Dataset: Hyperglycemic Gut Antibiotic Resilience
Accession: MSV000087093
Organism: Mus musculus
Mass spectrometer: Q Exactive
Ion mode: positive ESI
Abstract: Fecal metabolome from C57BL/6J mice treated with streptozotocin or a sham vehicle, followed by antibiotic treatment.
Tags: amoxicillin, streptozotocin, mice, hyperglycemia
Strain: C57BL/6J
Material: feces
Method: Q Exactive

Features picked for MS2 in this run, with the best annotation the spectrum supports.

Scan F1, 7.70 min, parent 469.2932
• [155.010,1.000] <C3H8O5P+>
• [98.984,0.972] <H4O4P+>
• [229.047,0.208] <C6H14O7P+>
• [469.290,0.173] <C22H46O8P+ (precursor)>
• [173.021,0.161] <C3H10O6P+>
• [57.034,0.134] <C3H5O+>
• [69.070,0.104] <C5H9+>
• [83.086,0.090] <C6H11+>
• [57.070,0.087] <C4H9+>
• [97.101,0.080] <C7H13+>
• [55.055,0.077] <C4H7+>
• [71.086,0.052] <C5H11+>
• [81.070,0.046] <C6H9+>
• [95.086,0.043] <C7H11+>
Annotation?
[M+H]+ of LPG O-16:1, C22H45O8P.

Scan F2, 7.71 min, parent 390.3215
• [355.284,1.000] <C21H39O4+ (H2O + NH3 lost)>
• [81.070,0.379] <C6H9+>
• [95.086,0.378] <C7H11+>
• [71.086,0.337] <C5H11+>
• [57.070,0.250] <C4H9+>
• [69.070,0.246] <C5H9+>
• [83.086,0.211] <C6H11+>
• [299.258,0.207] <C18H35O3+ (C3H9NO2 lost)>
• [67.054,0.202] <C5H7+>
• [85.101,0.193] <C6H13+>
• [97.101,0.177] <C7H13+>
• [109.101,0.176] <C8H13+>
• [126.022,0.172]
• [88.112,0.147]
• [55.055,0.126] <C4H7+>
• [155.143,0.109] <C10H19O+>
• [93.070,0.108] <C7H9+>
• [105.070,0.092] <C8H9+>
• [86.060,0.090]
• [79.054,0.087] <C6H7+>
• [91.054,0.084] <C7H7+>
• [263.236,0.074]
• [132.066,0.069]
• [133.102,0.065] <C10H13+>
• [107.086,0.063] <C8H11+>
• [121.101,0.060] <C9H13+>
• [245.225,0.058]
• [111.117,0.056] <C8H15+>
• [137.133,0.055] <C10H17+>
• [281.247,0.055] <C18H33O2+ (C3H11NO3 lost)>
• [119.086,0.054] <C9H11+>
• [355.239,0.054]
• [123.117,0.054] <C9H15+>
• [390.322,0.050] <C21H44NO5+ (precursor)>
• [57.034,0.043] <C3H5O+>
• [161.132,0.043] <C12H17+>
What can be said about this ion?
Composition C21H44NO5+; not identified further. Class: Glycerolipids.

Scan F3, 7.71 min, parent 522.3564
• [104.107,1.000] <C5H14NO+>
• [184.073,0.998] <C5H15NO4P+>
• [86.096,0.560] <C5H12N+>
• [522.355,0.379] <C26H53NO7P+ (precursor)>
• [125.000,0.298] <C2H6O4P+>
• [60.081,0.146] <C3H10N+>
• [504.344,0.083] <C26H51NO6P+ (H2O lost)>
• [71.073,0.057]
Identity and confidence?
Lipid: LPC 18:1 (C26H52NO7P, [M+H]+).

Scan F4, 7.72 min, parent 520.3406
• [184.074,1.000] <C5H15NO4P+>
• [104.107,0.894] <C5H14NO+>
• [86.096,0.469] <C5H12N+>
• [520.340,0.315] <C26H51NO7P+ (precursor)>
• [125.000,0.250] <C2H6O4P+>
• [60.081,0.155] <C3H10N+>
• [502.329,0.075] <C26H49NO6P+ (H2O lost)>
• [71.073,0.050]
Identity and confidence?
LPC 18:2, C26H50NO7P, [M+H]+; lysophosphatidylcholine by its class-specific fragments.

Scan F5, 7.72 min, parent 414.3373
• [88.112,1.000] <C5H14N+>
• [91.054,0.509] <C7H7+>
• [71.086,0.416] <C5H11+>
• [93.070,0.316] <C7H9+>
• [105.070,0.291] <C8H9+>
• [79.054,0.276] <C6H7+>
• [119.086,0.244] <C9H11+>
• [67.054,0.230] <C5H7+>
• [81.070,0.226] <C6H9+>
• [131.086,0.197] <C10H11+>
• [414.333,0.195] <C27H44NO2+ (precursor)>
• [117.070,0.192] <C9H9+>
• [129.070,0.175] <C10H9+>
• [145.101,0.147] <C11H13+>
• [107.085,0.136] <C8H11+>
• [143.086,0.121] <C11H11+>
• [69.070,0.119] <C5H9+>
• [121.101,0.116] <C9H13+>
• [157.101,0.113] <C12H13+>
• [86.096,0.113] <C5H12N+>
• [55.055,0.112] <C4H7+>
• [133.101,0.111] <C10H13+>
• [171.117,0.096] <C13H15+>
• [95.086,0.088] <C7H11+>
• [95.049,0.070] <C6H7O+>
• [156.138,0.070] <C9H18NO+>
• [159.117,0.069] <C12H15+>
• [147.117,0.065] <C11H15+>
• [185.132,0.062] <C14H17+>
• [141.070,0.061] <C11H9+>
• [169.101,0.056] <C13H13+>
• [173.133,0.054] <C13H17+>
• [135.117,0.053] <C10H15+>
• [155.086,0.050] <C12H11+>
• [86.060,0.047] <C4H8NO+>
• [57.070,0.046] <C4H9+>
Which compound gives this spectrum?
Composition C27H44NO2+; not identified further.

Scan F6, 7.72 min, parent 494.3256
• [58.065,1.000] <C3H8N+>
• [339.289,0.305] <C21H39O3+ (C3H10NO4P lost)>
• [98.984,0.126] <H4O4P+>
• [155.011,0.096] <C3H8O5P+>
• [340.293,0.083]
• [69.070,0.080] <C5H9+>
• [55.055,0.070] <C4H7+>
• [81.070,0.065] <C6H9+>
• [95.086,0.064] <C7H11+>
• [76.076,0.055] <C3H10NO+>
• [83.086,0.055] <C6H11+>
• [67.054,0.053] <C5H7+>
Annotation?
Likely formula C24H48NO7P ([M+H]+, ion C24H49NO7P+). Class: Glycerophospholipids.
Ranked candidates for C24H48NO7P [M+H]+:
- CCCCCCCCC=CCCCCCCCC(=O)OCC(O)COP(=O)(O)OCCNC (in silico) (0.21)
- other (0.79)

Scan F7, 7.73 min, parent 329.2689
• [81.070,1.000] <C6H9+>
• [95.086,0.796] <C7H11+>
• [279.232,0.765] <C18H31O2+ (CH6O2 lost)>
• [67.054,0.698] <C5H7+>
• [109.101,0.476] <C8H13+>
• [93.070,0.278] <C7H9+>
• [261.221,0.278] <C18H29O+ (CH8O3 lost)>
• [55.055,0.245] <C4H7+>
• [123.117,0.244] <C9H15+>
• [121.101,0.241] <C9H13+>
• [69.070,0.235] <C5H9+>
• [79.054,0.224] <C6H7+>
• [83.086,0.198] <C6H11+>
• [107.086,0.168] <C8H11+>
• [297.242,0.132] <C18H33O3+ (CH4O lost)>
• [105.070,0.127] <C8H9+>
• [147.117,0.117] <C11H15+ (C8H22O4 lost)>
• [91.054,0.115] <C7H7+>
• [161.132,0.112] <C12H17+ (C7H20O4 lost)>
• [137.133,0.112] <C10H17+ (C9H20O4 lost)>
• [135.117,0.111] <C10H15+ (C9H22O4 lost)>
• [119.086,0.110] <C9H11+>
• [149.133,0.108] <C11H17+ (C8H20O4 lost)>
• [97.101,0.103] <C7H13+>
• [243.211,0.100] <C18H27+ (CH10O4 lost)>
• [133.101,0.097] <C10H13+ (C9H24O4 lost)>
• [165.128,0.095] <C11H17O+ (C8H20O3 lost)>
• [131.086,0.088] <C10H11+ (C9H26O4 lost)>
• [71.049,0.088] <C4H7O+>
• [145.101,0.087] <C11H13+ (C8H24O4 lost)>
• [85.065,0.081] <C5H9O+>
• [163.149,0.077] <C12H19+ (C7H18O4 lost)>
• [97.065,0.069] <C6H9O+>
• [159.117,0.067] <C12H15+ (C7H22O4 lost)>
• [57.034,0.066] <C3H5O+>
• [217.051,0.061]
What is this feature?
Composition C19H37O4+; not identified further.

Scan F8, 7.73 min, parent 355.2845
• [355.286,1.000] <C21H39O4+ (precursor)>
• [95.086,0.770] <C7H11+>
• [81.070,0.660] <C6H9+>
• [57.070,0.526] <C4H9+>
• [71.086,0.473] <C5H11+>
• [83.086,0.427] <C6H11+>
• [69.070,0.426] <C5H9+>
• [67.054,0.404] <C5H7+>
• [97.101,0.354] <C7H13+>
• [55.055,0.331] <C4H7+>
• [85.101,0.329] <C6H13+>
• [299.258,0.324] <C18H35O3+ (C3H4O lost)>
• [179.034,0.318]
• [109.101,0.225] <C8H13+>
• [57.034,0.207] <C3H5O+>
• [155.143,0.176] <C10H19O+>
• [263.237,0.171] <C18H31O+ (C3H8O3 lost)>
• [111.117,0.162] <C8H15+>
• [113.096,0.161] <C7H13O+>
• [245.227,0.153] <C18H29+ (C3H10O4 lost)>
• [79.054,0.152] <C6H7+>
• [123.117,0.130] <C9H15+>
• [107.085,0.120] <C8H11+>
• [121.102,0.112] <C9H13+>
• [99.081,0.108] <C6H11O+>
• [253.253,0.107] <C17H33O+ (C4H6O3 lost)>
• [119.086,0.104] <C9H11+>
• [91.054,0.102] <C7H7+>
• [93.070,0.100] <C7H9+>
• [147.117,0.090] <C11H15+>
• [133.102,0.089] <C10H13+>
• [281.249,0.087] <C18H33O2+ (C3H6O2 lost)>
• [137.133,0.071] <C10H17+>
• [111.080,0.066] <C7H11O+>
• [85.065,0.066] <C5H9O+>
• [105.070,0.064] <C8H9+>
What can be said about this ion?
Composition C21H39O4+; not identified further.

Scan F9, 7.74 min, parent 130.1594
• [130.159,1.000] <C8H20N+ (precursor)>
• [88.112,0.572] <C5H14N+ (C3H6 lost)>
• [74.097,0.105] <C4H12N+ (C4H8 lost)>
• [57.070,0.093] <C4H9+ (C4H11N lost)>
• [87.004,0.051]
What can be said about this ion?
Composition C8H20N+; not identified further. Class: Organonitrogen compounds.

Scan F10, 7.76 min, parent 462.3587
• [151.076,1.000] <C9H11O2+>
• [191.107,0.266] <C12H15O2+>
• [95.086,0.195] <C7H11+>
• [81.070,0.186] <C6H9+>
• [165.091,0.180] <C10H13O2+>
• [205.122,0.122] <C13H17O2+>
• [105.070,0.112] <C8H9+>
• [67.054,0.112] <C5H7+>
• [109.102,0.111] <C8H13+>
• [149.096,0.102] <C10H13O+>
• [123.081,0.091] <C8H11O+>
• [121.101,0.083] <C9H13+>
• [107.085,0.077] <C8H11+>
• [126.022,0.076]
• [123.117,0.076] <C9H15+>
• [69.070,0.075] <C5H9+>
• [135.117,0.074] <C10H15+>
• [79.054,0.069] <C6H7+>
• [55.055,0.057] <C4H7+>
• [177.091,0.057] <C11H13O2+>
• [409.308,0.054]
• [337.254,0.053]
• [93.070,0.050] <C7H9+>
• [119.085,0.050] <C9H11+>
• [71.049,0.049] <C4H7O+>
• [133.101,0.047] <C10H13+>
• [203.181,0.046] <C15H23+>
• [70.065,0.043]
• [127.111,0.042] <C8H15O+>
• [157.102,0.041] <C12H13+>
• [166.095,0.041]
Which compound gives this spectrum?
Likely formula C28H44O4 ([M+NH4]+, ion C28H48NO4+).
Ranked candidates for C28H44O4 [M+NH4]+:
- COc1cc(C)c(O)c(CC=C(C)CCC=C(C)CCC(O)C(C)(O)CCC=C(C)C)c1 (0.09)
- COc1cc(C)c(O)c(CC=C(C)CC(O)C=C(C)CCC=C(C)C(O)CCC(C)C)c1 (0.05)
- CC(=CCCC1(C)CCc2cc(O)c(C)c(C)c2O1)CCC=C(C)CCC(O)C(C)(C)O (in silico) (0.05)
- other (0.81)

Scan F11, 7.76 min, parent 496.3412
• [184.074,1.000] <C5H15NO4P+>
• [104.107,0.959] <C5H14NO+>
• [86.097,0.517] <C5H12N+>
• [496.340,0.353] <C24H51NO7P+ (precursor)>
• [125.000,0.263] <C2H6O4P+>
• [60.081,0.172] <C3H10N+>
• [478.331,0.081] <C24H49NO6P+ (H2O lost)>
• [98.984,0.072] <H4O4P+>
• [57.070,0.047] <C4H9+>
• [71.073,0.046]
Best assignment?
LPC 16:0, C24H50NO7P, [M+H]+; lysophosphatidylcholine by its class-specific fragments.

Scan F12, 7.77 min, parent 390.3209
• [355.284,1.000] <C21H39O4+ (H2O + NH3 lost)>
• [165.091,0.694] <C10H13O2+>
• [95.086,0.566] <C7H11+>
• [71.086,0.376] <C5H11+>
• [81.070,0.363] <C6H9+>
• [69.070,0.270] <C5H9+>
• [299.258,0.259] <C18H35O3+ (C3H9NO2 lost)>
• [67.054,0.246] <C5H7+>
• [164.084,0.240] <C10H12O2+•>
• [93.070,0.213] <C7H9+>
• [57.070,0.210] <C4H9+>
• [126.022,0.204]
• [109.101,0.192] <C8H13+>
• [83.086,0.187] <C6H11+>
• [97.101,0.186] <C7H13+>
• [55.054,0.182] <C4H7+>
• [85.101,0.173] <C6H13+>
• [88.112,0.169]
• [86.060,0.148]
• [91.054,0.127] <C7H7+>
• [107.086,0.113] <C8H11+>
• [79.054,0.112] <C6H7+>
• [119.086,0.110] <C9H11+>
• [137.096,0.107] <C9H13O+>
• [121.102,0.106] <C9H13+>
• [390.321,0.105] <C21H44NO5+ (precursor)>
• [105.070,0.103] <C8H9+>
• [263.237,0.085] <C18H31O+ (C3H13NO4 lost)>
• [155.143,0.084] <C10H19O+>
• [372.266,0.079]
• [135.117,0.075] <C10H15+>
• [111.117,0.074] <C8H15+>
• [58.065,0.061]
• [136.088,0.060]
• [344.271,0.058]
• [205.123,0.057] <C13H17O2+ (C8H27NO3 lost)>
What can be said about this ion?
Best ion formula, uncertain: C21H44NO5+.

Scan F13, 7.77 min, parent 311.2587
• [95.086,1.000] <C7H11+>
• [81.070,0.978] <C6H9+>
• [67.054,0.753] <C5H7+>
• [279.231,0.310] <C18H31O2+ (CH4O lost)>
• [109.101,0.302] <C8H13+>
• [69.070,0.294] <C5H9+>
• [93.070,0.291] <C7H9+>
• [121.101,0.265] <C9H13+ (C10H22O3 lost)>
• [55.055,0.261] <C4H7+>
• [79.054,0.250] <C6H7+>
• [123.117,0.213] <C9H15+ (C10H20O3 lost)>
• [71.049,0.161] <C4H7O+>
• [85.065,0.160] <C5H9O+>
• [147.117,0.151] <C11H15+ (C8H20O3 lost)>
• [107.085,0.148] <C8H11+>
• [311.258,0.147] <C19H35O3+ (precursor)>
• [133.101,0.146] <C10H13+ (C9H22O3 lost)>
• [83.085,0.145] <C6H11+>
• [91.054,0.138] <C7H7+>
• [261.222,0.128] <C18H29O+ (CH6O2 lost)>
• [97.101,0.126] <C7H13+>
• [105.070,0.122] <C8H9+>
• [135.117,0.119] <C10H15+ (C9H20O3 lost)>
• [131.086,0.112] <C10H11+ (C9H24O3 lost)>
• [161.133,0.110] <C12H17+ (C7H18O3 lost)>
• [137.132,0.096] <C10H17+ (C9H18O3 lost)>
• [57.070,0.090] <C4H9+>
• [97.065,0.088] <C6H9O+>
• [119.086,0.086] <C9H11+ (C10H24O3 lost)>
• [149.133,0.084] <C11H17+ (C8H18O3 lost)>
• [145.102,0.077] <C11H13+ (C8H22O3 lost)>
• [173.133,0.070]
• [99.081,0.061] <C6H11O+>
• [165.127,0.060] <C11H17O+ (C8H18O2 lost)>
• [155.021,0.053]
• [151.147,0.053]
Identity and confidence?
Composition C19H35O3+; not identified further. Class: Fatty Acyls.

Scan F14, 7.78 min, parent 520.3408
• [104.107,1.000] <C5H14NO+>
• [184.073,0.968] <C5H15NO4P+>
• [86.096,0.566] <C5H12N+>
• [520.339,0.339] <C26H51NO7P+ (precursor)>
• [125.000,0.279] <C2H6O4P+>
• [60.081,0.182] <C3H10N+>
• [502.326,0.064]
• [58.065,0.063] <C3H8N+>
• [81.070,0.060] <C6H9+>
• [71.073,0.048]
• [98.984,0.042] <H4O4P+>
What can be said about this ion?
lysophosphatidylcholine; LPC 18:2; C26H50NO7P; [M+H]+.

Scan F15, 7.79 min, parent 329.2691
• [81.070,1.000] <C6H9+>
• [95.086,0.987] <C7H11+>
• [279.232,0.833] <C18H31O2+ (CH6O2 lost)>
• [67.054,0.724] <C5H7+>
• [109.101,0.421] <C8H13+>
• [69.070,0.336] <C5H9+>
• [55.055,0.277] <C4H7+>
• [261.222,0.235] <C18H29O+ (CH8O3 lost)>
• [93.070,0.228] <C7H9+>
• [79.054,0.218] <C6H7+>
• [121.102,0.214] <C9H13+>
• [123.117,0.178] <C9H15+>
• [107.086,0.173] <C8H11+>
• [135.117,0.155] <C10H15+ (C9H22O4 lost)>
• [297.243,0.139] <C18H33O3+ (CH4O lost)>
• [83.086,0.136] <C6H11+>
• [131.085,0.134] <C10H11+ (C9H26O4 lost)>
• [71.049,0.127] <C4H7O+>
• [137.133,0.116] <C10H17+ (C9H20O4 lost)>
• [133.101,0.110] <C10H13+ (C9H24O4 lost)>
• [97.101,0.109] <C7H13+>
• [91.054,0.105] <C7H7+>
• [119.085,0.100] <C9H11+>
• [147.117,0.093] <C11H15+ (C8H22O4 lost)>
• [243.212,0.088] <C18H27+ (CH10O4 lost)>
• [161.133,0.078] <C12H17+ (C7H20O4 lost)>
• [149.133,0.076] <C11H17+ (C8H20O4 lost)>
• [165.128,0.074] <C11H17O+ (C8H20O3 lost)>
• [279.204,0.073]
• [139.112,0.072] <C9H15O+ (C10H22O3 lost)>
• [145.101,0.070] <C11H13+ (C8H24O4 lost)>
• [105.070,0.066] <C8H9+>
• [159.118,0.065] <C12H15+ (C7H22O4 lost)>
• [217.050,0.063]
• [85.065,0.062] <C5H9O+>
• [117.070,0.062] <C9H9+>
What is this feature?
Composition C19H37O4+; not identified further.

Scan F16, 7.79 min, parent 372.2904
• [62.060,1.000] <C2H8NO+>
• [91.054,0.392] <C7H7+>
• [79.054,0.313] <C6H7+>
• [67.054,0.297] <C5H7+>
• [93.070,0.258] <C7H9+>
• [105.070,0.230] <C8H9+>
• [131.086,0.226] <C10H11+>
• [81.070,0.226] <C6H9+>
• [372.290,0.215] <C24H38NO2+ (precursor)>
• [119.086,0.167] <C9H11+>
• [95.086,0.155] <C7H11+>
• [145.101,0.150] <C11H13+>
• [117.070,0.147] <C9H9+>
• [107.085,0.142] <C8H11+>
• [133.101,0.114] <C10H13+>
• [55.055,0.106] <C4H7+>
• [129.070,0.104] <C10H9+>
• [121.101,0.099] <C9H13+>
• [157.101,0.089] <C12H13+>
• [159.117,0.085] <C12H15+>
• [69.070,0.082] <C5H9+>
• [143.086,0.082] <C11H11+>
• [171.117,0.071] <C13H15+>
• [147.117,0.068] <C11H15+>
• [185.132,0.063] <C14H17+ (C10H21NO2 lost)>
• [109.101,0.054] <C8H13+>
• [173.133,0.051] <C13H17+ (C11H21NO2 lost)>
• [199.148,0.047] <C15H19+ (C9H19NO2 lost)>
• [135.117,0.047] <C10H15+>
• [141.070,0.047] <C11H9+>
• [121.065,0.046] <C8H9O+>
• [169.102,0.042] <C13H13+>
• [135.081,0.041] <C9H11O+>
• [149.096,0.040] <C10H13O+>
Identity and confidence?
Lipid: NAE 22:6 (C24H37NO2, [M+H]+).

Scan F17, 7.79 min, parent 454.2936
• [313.274,1.000] <C19H37O3+ (C2H8NO4P lost)>
• [57.070,0.339] <C4H9+>
• [62.060,0.275] <C2H8NO+>
• [71.086,0.239] <C5H11+>
• [95.086,0.179] <C7H11+>
• [155.010,0.135] <C3H8O5P+>
• [81.070,0.134] <C6H9+>
• [282.279,0.131] <C18H36NO+ (C3H9O6P lost)>
• [109.101,0.107] <C8H13+>
• [85.101,0.094] <C6H13+>
• [69.070,0.091] <C5H9+>
• [55.055,0.090] <C4H7+>
• [98.984,0.089] <H4O4P+>
• [70.065,0.072] <C4H8N+>
• [67.054,0.066] <C5H7+>
• [83.085,0.062] <C6H11+>
• [86.096,0.049]
• [159.117,0.047] <C12H15+>
• [107.086,0.045] <C8H11+>
• [393.238,0.042]
• [97.101,0.041] <C7H13+>
• [119.085,0.041] <C9H11+>
Annotation?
Level 3: LPE 16:0 | C21H44NO7P | [M+H]+. The spectrum gives chain length, not branching or attachment site.

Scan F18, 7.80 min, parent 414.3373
• [88.112,1.000] <C5H14N+>
• [91.054,0.484] <C7H7+>
• [71.086,0.426] <C5H11+>
• [105.070,0.358] <C8H9+>
• [165.091,0.349] <C10H13O2+>
• [93.070,0.347] <C7H9+>
• [79.054,0.320] <C6H7+>
• [67.054,0.307] <C5H7+>
• [119.085,0.280] <C9H11+>
• [81.070,0.272] <C6H9+>
• [131.086,0.236] <C10H11+>
• [145.102,0.225] <C11H13+>
• [414.337,0.204] <C27H44NO2+ (precursor)>
• [86.097,0.202] <C5H12N+>
• [117.070,0.199] <C9H9+>
• [107.086,0.177] <C8H11+>
• [129.070,0.158] <C10H9+>
• [69.070,0.151] <C5H9+>
• [95.086,0.143] <C7H11+>
• [133.101,0.124] <C10H13+>
• [121.101,0.121] <C9H13+>
• [84.081,0.119] <C5H10N+>
• [55.055,0.118] <C4H7+>
• [143.085,0.111] <C11H11+>
• [157.101,0.102] <C12H13+>
• [171.117,0.097] <C13H15+>
• [149.096,0.091] <C10H13O+>
• [205.122,0.090] <C13H17O2+>
• [164.083,0.084]
• [203.107,0.083] <C13H15O2+>
• [185.132,0.079] <C14H17+>
• [199.148,0.075] <C15H19+>
• [156.140,0.070]
• [155.085,0.065] <C12H11+>
• [109.101,0.064] <C8H13+>
• [121.065,0.063] <C8H9O+>
Best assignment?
Composition C27H44NO2+; not identified further.
